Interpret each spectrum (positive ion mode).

dict(Id="F1", Precursor=886.7853, Z="1+", m_z=np.array([93.070, 95.085, 97.101, 107.085, 109.101, 111.117, 121.101, 123.117, 135.117, 265.253, 563.503, 587.503, 589.518, 591.534, 599.503, 601.518, 603.534, 627.534]), h=np.array([1265, 4695, 1897, 1410, 3286, 1119, 2198, 2020, 2017, 1497, 4661, 10000, 8315, 2087, 4695, 2896, 1356, 3577]), annotation=["C7H9+", "C7H11+", "C7H13+", "C8H11+", "C8H13+", "C8H15+", "C9H13+", "C9H15+", "C10H15+", "C18H33O+", "C36H67O4+", "C38H67O4+", "C38H69O4+", "C38H71O4+", "C39H67O4+", "C39H69O4+", "C39H71O4+", "C41H71O4+"])
Level 3: TG 53:4 | C56H100O6 | [M+NH4]+. Eluted at 20.8 min. CE 30.

dict(Id="F2", Precursor=722.7019, Z="1+", m_z=np.array([81.070, 83.085, 85.101, 95.086, 97.101, 109.101, 111.117, 121.101, 123.117, 125.132, 135.116, 139.148, 149.132, 247.242, 265.251]), h=np.array([919, 5552, 3213, 833, 10000, 480, 7656, 422, 403, 3701, 435, 966, 541, 1044, 1383]), annotation=["C6H9+", "C6H11+", "C6H13+", "C7H11+", "C7H13+", "C8H13+", "C8H15+", "C9H13+", "C9H15+", "C9H17+", "C10H15+", "C10H19+", "C11H17+", "C18H31+", "C18H33O+"])
Best ion formula, uncertain: C46H92NO4+. Eluted at 20.7 min. CE 30.

dict(Id="F3", Precursor=924.8004, Z="1+", m_z=np.array([97.101, 105.070, 107.085, 109.101, 117.070, 119.085, 121.101, 131.085, 133.101, 135.116, 145.101, 159.117, 201.163, 353.305, 603.534, 605.550, 611.505, 639.534]), h=np.array([1779, 1615, 1675, 3052, 2032, 2190, 2374, 2988, 1896, 1876, 2034, 1898, 3850, 2479, 3684, 10000, 2571, 1509]), annotation=["C7H13+", "C8H9+", "C8H11+", "C8H13+", "C9H9+", "C9H11+", "C9H13+", "C10H11+", "C10H13+", "C10H15+", "C11H13+", "C12H15+", "C15H21+", "C22H41O3+", "C39H71O4+", "C39H73O4+", "", "C42H71O4+"])
Ion C59H106NO6+, likely [M+NH4]+ of C59H102O6; structure open. Likely class: Glycerolipids. Eluted at 21.0 min. CE 30.

dict(Id="F4", Precursor=702.5358, Z="1+", m_z=np.array([89.060, 133.086, 177.114, 332.144, 421.358, 475.555]), h=np.array([10000, 8926, 2091, 2255, 2499, 2035]), annotation=["C4H9O2+", "C6H13O3+", "C11H15NO+•", "", "", ""])
The ion is C35H76NO12+. Likely class: Organooxygen compounds. Eluted at 20.9 min. CE 30.

dict(Id="F5", Precursor=912.8004, Z="1+", m_z=np.array([97.101, 107.085, 109.101, 121.101, 123.116, 135.117, 149.132, 163.148, 265.253, 289.253, 339.289, 589.519, 591.534, 599.503, 613.519, 615.534, 617.550, 627.534]), h=np.array([2435, 2260, 3970, 3848, 2080, 3196, 2074, 2047, 2054, 1757, 1593, 9199, 1509, 5835, 10000, 5015, 4775, 7168]), annotation=["C7H13+", "C8H11+", "C8H13+", "C9H13+", "C9H15+", "C10H15+", "C11H17+", "C12H19+", "C18H33O+", "C20H33O+", "C21H39O3+", "C38H69O4+", "C38H71O4+", "C39H67O4+", "C40H69O4+", "C40H71O4+", "C40H73O4+", "C41H71O4+"])
Level 3: TG 55:5 | C58H102O6 | [M+NH4]+. Eluted at 20.9 min. CE 30.

dict(Id="F6", Precursor=936.8004, Z="1+", m_z=np.array([105.070, 109.101, 117.070, 119.085, 121.101, 131.085, 135.117, 145.101, 159.117, 173.132, 201.163, 267.211, 285.221, 339.289, 353.305, 617.550, 623.503, 637.518]), h=np.array([1246, 1776, 1599, 1699, 1799, 2272, 1630, 1503, 1422, 1078, 2842, 1381, 1183, 2319, 2316, 10000, 2117, 1938]), annotation=["C8H9+", "C8H13+", "C9H9+", "C9H11+", "C9H13+", "C10H11+", "C10H15+", "C11H13+", "C12H15+", "C13H17+", "C15H21+", "C20H27+", "C20H29O+", "C21H39O3+", "C22H41O3+", "C40H73O4+", "C41H67O4+", "C42H69O4+"])
triacylglycerol; TG 57:7; C60H102O6; [M+NH4]+. Eluted at 20.9 min. CE 30.

dict(Id="F7", Precursor=834.7540, Z="1+", m_z=np.array([95.085, 97.101, 109.101, 111.117, 121.101, 123.117, 135.117, 137.132, 251.237, 263.237, 535.472, 537.487, 547.472, 549.487, 561.487, 563.502, 575.503, 589.518]), h=np.array([4229, 1785, 2788, 1327, 1296, 1864, 1306, 1267, 883, 865, 4741, 5757, 2891, 10000, 4993, 2979, 9990, 3306]), annotation=["C7H11+", "C7H13+", "C8H13+", "C8H15+", "C9H13+", "C9H15+", "C10H15+", "C10H17+", "C17H31O+", "C18H31O+", "C34H63O4+", "C34H65O4+", "C35H63O4+", "C35H65O4+", "C36H65O4+", "C36H67O4+", "C37H67O4+", "C38H69O4+"])
Level 3: TG 49:2 | C52H96O6 | [M+NH4]+. Eluted at 20.8 min. CE 30.

dict(Id="F8", Precursor=962.8161, Z="1+", m_z=np.array([105.070, 107.085, 109.101, 117.070, 119.085, 121.101, 131.085, 135.117, 145.101, 149.132, 161.133, 201.164, 267.210, 353.305, 639.534, 641.549, 643.566, 649.526]), h=np.array([2240, 1855, 2852, 2693, 2830, 4534, 2698, 3320, 1914, 2216, 1732, 2891, 1680, 2397, 1672, 2402, 10000, 4067]), annotation=["C8H9+", "C8H11+", "C8H13+", "C9H9+", "C9H11+", "C9H13+", "C10H11+", "C10H15+", "C11H13+", "C11H17+", "C12H17+", "C15H21+", "C20H27+", "C22H41O3+", "C42H71O4+", "C42H73O4+", "C42H75O4+", "C39H71NO6+•"])
The ion is C62H108NO6+. Likely class: Glycerolipids. Eluted at 20.9 min. CE 30.

dict(Id="F9", Precursor=846.7532, Z="1+", m_z=np.array([95.085, 97.101, 109.101, 111.117, 121.101, 123.117, 135.117, 137.132, 149.132, 263.237, 547.472, 549.487, 561.487, 573.488, 575.503, 587.503, 589.518, 601.519]), h=np.array([3904, 1373, 2664, 1075, 1620, 1774, 1702, 1146, 1034, 1254, 3271, 9863, 10000, 786, 1705, 7827, 1084, 2083]), annotation=["C7H11+", "C7H13+", "C8H13+", "C8H15+", "C9H13+", "C9H15+", "C10H15+", "C10H17+", "C11H17+", "C18H31O+", "C35H63O4+", "C35H65O4+", "C36H65O4+", "C37H65O4+", "C37H67O4+", "C38H67O4+", "C38H69O4+", "C39H69O4+"])
triacylglycerol; TG 50:3; C53H96O6; [M+NH4]+. Eluted at 20.7 min. CE 30.

dict(Id="F10", Precursor=549.4872, Z="1+", m_z=np.array([67.054, 69.070, 81.070, 83.085, 83.913, 85.101, 90.012, 95.086, 97.101, 109.101, 111.117, 121.101, 123.118, 135.117, 137.133, 419.199, 454.477, 549.487]), h=np.array([1186, 2144, 2683, 1625, 652, 1215, 799, 4373, 1691, 2822, 1389, 1245, 1175, 1431, 818, 739, 782, 10000]), annotation=["C5H7+", "C5H9+", "C6H9+", "C6H11+", "", "C6H13+", "", "C7H11+", "C7H13+", "C8H13+", "C8H15+", "C9H13+", "C9H15+", "C10H15+", "C10H17+", "", "", "precursor"])
The ion is C35H65O4+. Likely class: Glycerolipids. Eluted at 20.9 min. CE 30.

dict(Id="F11", Precursor=893.8265, Z="1+", m_z=np.array([95.086, 102.127, 103.131, 109.101, 121.101, 131.086, 135.116, 145.101, 161.133, 173.133, 201.164, 267.212, 285.221, 286.229, 325.274, 575.506, 591.523, 609.485]), h=np.array([2839, 10000, 1605, 1024, 1312, 1242, 1023, 1256, 1172, 1758, 1975, 2206, 2683, 1738, 2152, 2671, 1136, 1815]), annotation=["C7H11+", "C6H16N+", "", "C8H13+", "C9H13+", "C10H11+", "C10H15+", "C11H13+", "C12H17+", "C13H17+", "C15H21+", "", "C20H29O+", "C20H30O+•", "", "", "", ""])
The ion is C55H109N2O6+. This ion alone may not settle the call. Eluted at 20.6 min. CE 30.

dict(Id="F12", Precursor=910.7845, Z="1+", m_z=np.array([95.085, 97.101, 107.085, 109.101, 119.085, 121.101, 123.117, 135.117, 149.132, 161.132, 287.237, 587.503, 589.518, 597.488, 611.503, 613.519, 615.533, 625.518]), h=np.array([6279, 2479, 2739, 4395, 2184, 4614, 2212, 3694, 2126, 2438, 2844, 3030, 10000, 2013, 6919, 3784, 2139, 9448]), annotation=["C7H11+", "C7H13+", "C8H11+", "C8H13+", "C9H11+", "C9H13+", "C9H15+", "C10H15+", "C11H17+", "C12H17+", "C20H31O+", "C38H67O4+", "C38H69O4+", "C39H65O4+", "C40H67O4+", "C40H69O4+", "C40H71O4+", "C41H69O4+"])
triacylglycerol; TG 55:6; C58H100O6; [M+NH4]+. Eluted at 20.7 min. CE 30.

dict(Id="F13", Precursor=796.7382, Z="1+", m_z=np.array([85.101, 95.085, 109.034, 109.101, 156.819, 184.073, 211.206, 273.910, 293.714, 376.871, 495.442, 523.470, 551.500]), h=np.array([1525, 1221, 1144, 1428, 911, 1458, 1052, 912, 839, 1009, 923, 10000, 6968]), annotation=["C6H13+", "C7H11+", "", "C8H13+", "", "", "C14H27O+", "", "", "", "", "C33H63O4+", ""])
[M+NH4]+ of TG 46:0, C49H94O6 (rule-based lipid annotation). Eluted at 21.0 min. CE 30.

dict(Id="F14", Precursor=860.7694, Z="1+", m_z=np.array([95.085, 97.101, 109.101, 111.117, 121.101, 123.117, 135.117, 149.132, 265.253, 561.487, 562.491, 563.503, 573.485, 575.503, 587.503, 589.519, 601.518, 603.534]), h=np.array([2766, 1506, 1860, 801, 1460, 1169, 1710, 968, 1293, 10000, 834, 2778, 737, 7305, 740, 6055, 2515, 1359]), annotation=["C7H11+", "C7H13+", "C8H13+", "C8H15+", "C9H13+", "C9H15+", "C10H15+", "C11H17+", "C18H33O+", "C36H65O4+", "", "C36H67O4+", "C37H65O4+", "C37H67O4+", "C38H67O4+", "C38H69O4+", "C39H69O4+", "C39H71O4+"])
[M+NH4]+ of TG 51:3, C54H98O6 (rule-based lipid annotation). Eluted at 20.8 min. CE 30.

dict(Id="F15", Precursor=961.8908, Z="1+", m_z=np.array([101.055, 102.127, 103.131, 265.937, 417.511, 545.577, 847.383]), h=np.array([1234, 10000, 3044, 1199, 1114, 1225, 1351]), annotation=["", "C6H16N+", "", "", "", "C37H73N2+", ""])
The ion is C60H117N2O6+. This ion alone may not settle the call. Eluted at 21.0 min. CE 30.

dict(Id="F16", Precursor=974.8157, Z="1+", m_z=np.array([102.127, 105.070, 107.085, 109.101, 119.086, 121.101, 131.086, 133.101, 145.101, 147.117, 159.117, 171.117, 173.133, 185.133, 201.164, 367.322, 603.530, 655.565]), h=np.array([3369, 5566, 6357, 4246, 5005, 6362, 5464, 3533, 4646, 3052, 3115, 2839, 3838, 2783, 4199, 2791, 4082, 10000]), annotation=["", "C8H9+", "C8H11+", "C8H13+", "C9H11+", "C9H13+", "C10H11+", "C10H13+", "C11H13+", "C11H15+", "C12H15+", "C13H15+", "C13H17+", "", "C15H21+", "C26H41N+•", "", "C43H75O4+"])
The ion is C63H108NO6+. Likely class: Glycerolipids. Eluted at 20.8 min. CE 30.

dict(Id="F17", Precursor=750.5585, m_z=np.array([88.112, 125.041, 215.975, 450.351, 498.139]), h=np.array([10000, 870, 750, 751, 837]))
Unassigned. Eluted at 20.9 min. CE 30.

dict(Id="F18", Precursor=822.7543, Z="1+", m_z=np.array([95.085, 97.101, 109.101, 111.117, 123.117, 135.117, 137.132, 265.252, 523.472, 524.476, 535.472, 537.485, 549.486, 551.503, 563.503, 564.506]), h=np.array([1527, 806, 992, 806, 703, 402, 453, 601, 4717, 469, 1797, 454, 473, 1256, 10000, 1179]), annotation=["C7H11+", "C7H13+", "C8H13+", "C8H15+", "C9H15+", "C10H15+", "C10H17+", "C18H33O+", "C33H63O4+", "", "C34H63O4+", "C34H65O4+", "C35H65O4+", "C35H67O4+", "C36H67O4+", ""])
[M+NH4]+ of TG 48:1, C51H96O6 (rule-based lipid annotation). Sum composition; the individual chains are not resolved. Eluted at 20.9 min. CE 30.

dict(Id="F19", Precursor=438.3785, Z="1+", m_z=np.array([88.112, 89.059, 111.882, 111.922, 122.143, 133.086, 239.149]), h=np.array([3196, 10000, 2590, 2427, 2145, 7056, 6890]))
The ion is C23H52NO6+. Likely class: Organooxygen compounds. Eluted at 20.6 min. CE 30.

dict(Id="F20", Precursor=972.8010, Z="1+", m_z=np.array([102.128, 117.070, 131.085, 147.117, 201.163, 231.047, 272.074, 367.318, 591.012, 651.535, 653.565, 659.590]), h=np.array([6494, 10000, 5840, 4912, 7324, 4766, 5303, 7168, 5034, 6909, 6699, 6934]), annotation=["", "C9H9+", "C10H11+", "C11H15+", "C15H21+", "", "", "", "", "C43H71O4+", "C47H73O+", ""])
The ion is C63H106NO6+. Likely class: Glycerolipids. Eluted at 20.6 min. CE 30.

dict(Id="F21", Precursor=884.7695, Z="1+", m_z=np.array([93.070, 95.085, 97.101, 109.101, 119.085, 121.101, 123.116, 135.117, 287.237, 561.487, 563.503, 564.507, 585.488, 587.503, 589.518, 597.487, 599.503, 625.518]), h=np.array([2712, 8086, 3042, 5029, 2402, 3660, 3047, 3140, 2588, 3489, 9014, 2573, 10000, 8164, 4038, 2649, 2534, 8770]), annotation=["C7H9+", "C7H11+", "C7H13+", "C8H13+", "C9H11+", "C9H13+", "C9H15+", "C10H15+", "C20H31O+", "C36H65O4+", "C36H67O4+", "", "C38H65O4+", "C38H67O4+", "C38H69O4+", "C39H65O4+", "C39H67O4+", "C41H69O4+"])
Lipid: TG 53:5 (C56H98O6, [M+NH4]+). Eluted at 20.6 min. CE 30.

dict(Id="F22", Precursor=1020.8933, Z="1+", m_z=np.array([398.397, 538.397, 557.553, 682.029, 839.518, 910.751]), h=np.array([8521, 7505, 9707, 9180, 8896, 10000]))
No confident match or formula. Eluted at 20.8 min. CE 30.

dict(Id="F23", Precursor=806.7229, Z="1+", m_z=np.array([95.085, 97.101, 109.101, 111.117, 121.101, 123.117, 135.117, 137.132, 251.236, 509.456, 521.457, 523.471, 535.472, 537.487, 549.487, 550.490, 563.503, 577.520]), h=np.array([1876, 1138, 1326, 877, 490, 974, 522, 616, 498, 1656, 825, 3394, 1664, 1547, 10000, 976, 1991, 471]), annotation=["C7H11+", "C7H13+", "C8H13+", "C8H15+", "C9H13+", "C9H15+", "C10H15+", "C10H17+", "C17H31O+", "C32H61O4+", "C33H61O4+", "C33H63O4+", "C34H63O4+", "C34H65O4+", "C35H65O4+", "", "C36H67O4+", ""])
Ion C50H96NO6+, likely [M+NH4]+ of C50H92O6; structure open. Likely class: Glycerolipids. Eluted at 20.7 min. CE 30.

dict(Id="F24", Precursor=672.5250, Z="1+", m_z=np.array([88.112, 89.060, 133.086, 177.112, 355.259, 509.031]), h=np.array([4182, 10000, 7437, 2778, 2644, 2502]), annotation=["", "C4H9O2+", "C6H13O3+", "C8H17O4+", "", ""])
The ion is C34H74NO11+. Eluted at 20.7 min. CE 30.

dict(Id="F25", Precursor=921.8570, Z="1+", m_z=np.array([97.101, 102.127, 103.131, 105.070, 107.085, 109.101, 117.070, 119.085, 121.101, 187.148, 199.149, 201.165, 267.211, 325.273, 353.304, 603.534, 609.488, 637.519]), h=np.array([870, 10000, 3162, 778, 591, 1108, 723, 738, 881, 636, 601, 1514, 902, 1106, 1010, 4204, 573, 1024]), annotation=["C7H13+", "C6H16N+", "", "C8H9+", "C8H11+", "C8H13+", "C9H9+", "C9H11+", "C9H13+", "C14H19+", "", "", "", "C20H37O3+", "C22H41O3+", "", "", ""])
The ion is C57H113N2O6+. This ion alone may not settle the call. Eluted at 20.9 min. CE 30.

dict(Id="F26", Precursor=782.7229, Z="1+", m_z=np.array([95.085, 97.101, 109.101, 111.117, 123.117, 495.440, 523.472, 524.475, 551.504]), h=np.array([1033, 589, 603, 543, 542, 591, 10000, 736, 464]), annotation=["C7H11+", "C7H13+", "C8H13+", "C8H15+", "C9H15+", "C31H59O4+", "C33H63O4+", "", "C35H67O4+"])
Lipid: TG 45:0 (C48H92O6, [M+NH4]+). Eluted at 20.7 min. CE 30.

dict(Id="F27", Precursor=934.7847, Z="1+", m_z=np.array([105.070, 107.085, 109.101, 119.085, 121.101, 131.085, 133.101, 135.117, 145.101, 159.117, 161.132, 163.148, 173.132, 201.164, 611.504, 613.518, 615.534, 621.486]), h=np.array([2849, 3459, 4116, 3674, 4126, 3684, 2905, 3032, 2810, 2236, 2761, 2277, 2227, 3569, 3052, 3774, 10000, 2194]), annotation=["C8H9+", "C8H11+", "C8H13+", "C9H11+", "C9H13+", "C10H11+", "C10H13+", "C10H15+", "C11H13+", "C12H15+", "C12H17+", "C12H19+", "C13H17+", "C15H21+", "", "C40H69O4+", "C40H71O4+", "C41H65O4+"])
triacylglycerol; TG 57:8; C60H100O6; [M+NH4]+. Eluted at 20.6 min. CE 30.

dict(Id="F28", Precursor=938.8161, Z="1+", m_z=np.array([107.085, 109.101, 119.085, 121.101, 123.117, 133.101, 135.117, 149.132, 161.133, 287.236, 353.305, 615.535, 617.549, 618.552, 619.565, 625.519, 639.533, 641.546]), h=np.array([1814, 3486, 1481, 3157, 1521, 2125, 2595, 1530, 1943, 2791, 1469, 1902, 10000, 1477, 1860, 8306, 6401, 1504]), annotation=["C8H11+", "C8H13+", "C9H11+", "C9H13+", "C9H15+", "C10H13+", "C10H15+", "C11H17+", "C12H17+", "C20H31O+", "", "C40H71O4+", "C40H73O4+", "", "C40H75O4+", "C41H69O4+", "C42H71O4+", ""])
triacylglycerol; TG 57:6; C60H104O6; [M+NH4]+. Eluted at 21.0 min. CE 30.

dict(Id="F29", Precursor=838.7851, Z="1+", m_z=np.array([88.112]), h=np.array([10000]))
The ion is C52H104NO6+. Eluted at 20.6 min. CE 30.

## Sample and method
Source: Caenorhabditis elegans
Acquired on: Thermo Orbitrap ID-X Tribrid
Material: whole worms (day 1 adults)
Medium: NGM plates with OP50, 51 mM NaCl
Method: positive mode lipidomics, C18
Time: day 1 adult
Genotype: wild type
Sample: sample source: C.Elegans tissue
Data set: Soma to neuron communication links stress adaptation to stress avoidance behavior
